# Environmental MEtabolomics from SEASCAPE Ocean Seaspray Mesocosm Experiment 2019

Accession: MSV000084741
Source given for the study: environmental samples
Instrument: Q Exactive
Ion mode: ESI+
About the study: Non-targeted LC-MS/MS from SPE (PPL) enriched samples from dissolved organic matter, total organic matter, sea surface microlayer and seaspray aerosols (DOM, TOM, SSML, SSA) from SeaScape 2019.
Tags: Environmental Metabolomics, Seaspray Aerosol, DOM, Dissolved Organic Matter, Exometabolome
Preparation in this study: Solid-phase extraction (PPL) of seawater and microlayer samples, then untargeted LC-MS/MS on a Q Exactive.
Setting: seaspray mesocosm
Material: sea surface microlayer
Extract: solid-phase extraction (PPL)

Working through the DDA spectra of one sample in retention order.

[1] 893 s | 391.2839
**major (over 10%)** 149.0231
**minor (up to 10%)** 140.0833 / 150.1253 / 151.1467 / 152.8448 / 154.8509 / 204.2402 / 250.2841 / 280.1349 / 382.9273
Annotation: Ion formula C24H39O4+; adduct and structure open.
Possible structures for C24H38O4 [M+H]+ (probability): Diisooctyl phthalate, CC(C)CCCCCOC(=O)c1ccccc1C(=O)OCCCCCC(C)C 9% | Dioctyl Phthalate, CCCCCCCCOC(=O)c1ccccc1C(=O)OCCCCCCCC 8% | Di-n-2-propylpentylphthalate, CCCC(CCC)COC(=O)c1ccccc1C(=O)OCC(CCC)CCC 4% | other 79%
Peaks: m/z 149.0231 C8H5O3+

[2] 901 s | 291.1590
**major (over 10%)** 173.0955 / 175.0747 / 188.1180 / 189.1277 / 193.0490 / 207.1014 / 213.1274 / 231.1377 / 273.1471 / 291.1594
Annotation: Ion formula C17H23O4+; adduct and structure open.
Peaks: m/z 173.0955 C12H13O+ (loss of C5H10O3) | m/z 175.0747 C11H11O2+ (loss of C6H12O2) | m/z 189.1277 C13H17O+ (loss of C4H6O3) | m/z 193.0490 C10H9O4+ (loss of C7H14) | m/z 207.1014 C12H15O3+ (loss of C5H8O) | m/z 213.1274 C15H17O+ (loss of C2H6O3) | m/z 231.1377 C15H19O2+ (loss of C2H4O2) | m/z 273.1471 C17H21O3+ (loss of H2O) | m/z 291.1594 C17H23O4+ (precursor)

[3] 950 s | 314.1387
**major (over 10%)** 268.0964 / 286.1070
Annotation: Ion formula C18H20NO4+; adduct and structure open.
Peaks: m/z 268.0964 C16H14NO3+ (loss of C2H6O) | m/z 286.1070 C16H16NO4+ (loss of C2H4)

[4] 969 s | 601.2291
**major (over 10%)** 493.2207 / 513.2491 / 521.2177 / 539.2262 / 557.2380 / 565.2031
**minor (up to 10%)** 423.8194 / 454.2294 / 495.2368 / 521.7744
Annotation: Ion C32H33N4O8+, likely [M+H]+ of C32H32N4O8; structure open.
Peaks: m/z 495.2368 C30H31N4O3+ (loss of C2H2O5) | m/z 513.2491 C30H33N4O4+ (loss of C2O4) | m/z 539.2262 C31H31N4O5+ (loss of CH2O3) | m/z 557.2380 C31H33N4O6+ (loss of CO2)

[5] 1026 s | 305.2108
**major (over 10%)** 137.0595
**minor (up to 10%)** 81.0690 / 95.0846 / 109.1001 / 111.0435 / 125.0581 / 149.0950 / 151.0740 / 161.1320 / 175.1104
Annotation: Ion formula C19H29O3+; adduct and structure open.
Peaks: m/z 81.0690 C6H9+ | m/z 95.0846 C7H11+ | m/z 109.1001 C8H13+ (loss of C11H16O3) | m/z 111.0435 C6H7O2+ (loss of C13H22O) | m/z 137.0595 C8H9O2+ (loss of C11H20O)

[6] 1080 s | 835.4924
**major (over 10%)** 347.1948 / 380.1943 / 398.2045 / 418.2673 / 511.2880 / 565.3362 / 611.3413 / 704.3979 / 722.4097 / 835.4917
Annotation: Ion C43H68N6NaO9+, likely [M+Na]+ of C43H68N6O9; structure open. Likely class: Peptidomimetics.
Peaks: m/z 398.2045 C20H29N3NaO4+ | m/z 704.3979 C37H55N5NaO7+ (loss of C6H13NO2) | m/z 835.4917 C43H68N6NaO9+ (precursor)

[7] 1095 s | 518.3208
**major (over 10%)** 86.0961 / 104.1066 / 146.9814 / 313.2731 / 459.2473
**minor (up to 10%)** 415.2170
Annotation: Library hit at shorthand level: LPC 16:0 | C24H50NO7P | [M+Na]+.
Peaks: m/z 86.0961 C5H12N+ | m/z 104.1066 C5H14NO+ | m/z 146.9814 C2H5NaO4P+ | m/z 313.2731 C19H37O3+ | m/z 459.2473 C21H41NaO7P+ (loss of C3H9N)

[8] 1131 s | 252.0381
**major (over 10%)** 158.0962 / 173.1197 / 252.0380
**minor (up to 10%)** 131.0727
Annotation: Ion C12H15BrN+, likely [M+H]+ of C12H14BrN; structure open.
Possible structures for C12H14BrN [M+H]+ (probability): 6-bromo-2,2,4-trimethyl-1H-quinoline, CC1=CC(C)(C)Nc2ccc(Br)cc21 28% | 7-bromo-2,2,4-trimethyl-1H-quinoline, CC1=CC(C)(C)Nc2cc(Br)ccc21 10% | 8-bromo-2,2,4-trimethyl-1H-quinoline, CC1=CC(C)(C)Nc2c(Br)cccc21 6% | other 56%
Peaks: m/z 158.0962 C11H12N+ (loss of CH3Br) | m/z 173.1197 C12H15N+• | m/z 252.0380 C12H15BrN+ (precursor)

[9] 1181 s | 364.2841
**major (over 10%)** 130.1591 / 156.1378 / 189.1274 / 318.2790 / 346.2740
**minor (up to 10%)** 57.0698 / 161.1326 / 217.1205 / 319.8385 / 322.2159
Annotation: Ion C22H38NO3+, likely [M+H]+ of C22H37NO3; structure open.
Peaks: m/z 57.0698 C4H9+ | m/z 130.1591 C8H20N+ | m/z 156.1378 C9H18NO+ | m/z 161.1326 C12H17+ | m/z 189.1274 C13H17O+ (loss of C9H21NO2) | m/z 318.2790 C21H36NO+ (loss of CH2O2) | m/z 346.2740 C22H36NO2+ (loss of H2O)

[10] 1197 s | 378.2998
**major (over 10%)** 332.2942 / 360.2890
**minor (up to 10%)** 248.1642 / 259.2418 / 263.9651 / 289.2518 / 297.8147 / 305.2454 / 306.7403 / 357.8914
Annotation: Ion formula C23H40NO3+; adduct and structure open.
Peaks: m/z 248.1642 C15H22NO2+ (loss of C8H18O) | m/z 259.2418 C19H31+ (loss of C4H9NO3) | m/z 289.2518 C20H33O+ (loss of C3H7NO2) | m/z 332.2942 C22H38NO+ (loss of CH2O2) | m/z 360.2890 C23H38NO2+ (loss of H2O)

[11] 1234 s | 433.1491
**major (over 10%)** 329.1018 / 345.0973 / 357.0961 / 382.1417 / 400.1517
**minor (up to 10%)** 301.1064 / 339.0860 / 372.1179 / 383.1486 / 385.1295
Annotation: Ion C22H25O9+, likely [M+H]+ of C22H24O9; structure open.
Peaks: m/z 301.1064 C17H17O5+ (loss of C5H8O4) | m/z 329.1018 C18H17O6+ (loss of C4H8O3) | m/z 339.0860 C19H15O6+ (loss of C3H10O3) | m/z 345.0973 C18H17O7+ (loss of C4H8O2) | m/z 357.0961 C19H17O7+ (loss of C3H8O2)
